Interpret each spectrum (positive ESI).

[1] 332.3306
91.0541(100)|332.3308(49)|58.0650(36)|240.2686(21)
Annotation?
[M]+ of C23H42N: Benzyl-dimethyl-tetradecylammonium, CCCCCCCCCCCCCC[N+](C)(C)Cc1ccccc1, or an isomer much like it. Likely class: Benzene and substituted derivatives. Elutes at 1.8 min. CE 50.
Peaks:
- 332.3308 = precursor
- 240.2686 = C16H34N+ (C7H8 lost)
- 91.0541 = C7H7+
- 58.0650 = C3H8N+
Ranked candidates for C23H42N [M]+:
- 0.97 Benzyl-dimethyl-tetradecylammonium, CCCCCCCCCCCCCC[N+](C)(C)Cc1ccccc1
- 0.03 something else

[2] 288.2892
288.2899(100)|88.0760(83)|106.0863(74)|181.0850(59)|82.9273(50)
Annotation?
Composition C17H38NO2+; not identified further. Elutes at 1.8 min. CE 50.
Peaks:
- 288.2899 = precursor
- 106.0863 = C4H12NO2+
- 88.0760 = C4H10NO+
Ranked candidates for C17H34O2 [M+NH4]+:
- 0.30 FA 17:0, CCCCCCCCCCCCCCCCC(=O)O
- 0.22 Methyl hexadecanoate, CCCCCCCCCCCCCCCC(=O)OC
- 0.48 something else

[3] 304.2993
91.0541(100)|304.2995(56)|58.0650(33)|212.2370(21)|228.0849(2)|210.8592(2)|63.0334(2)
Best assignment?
Composition C21H38N+; not identified further. Likely class: Benzene and substituted derivatives. Elutes at 1.8 min. CE 50.
Peaks:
- 304.2995 = precursor
- 212.2370 = C14H30N+ (C7H8 lost)
- 91.0541 = C7H7+
- 58.0650 = C3H8N+

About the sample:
MS platform: Thermo Orbitrap Exploris 240
Sample metadata: run type: blank
Dataset: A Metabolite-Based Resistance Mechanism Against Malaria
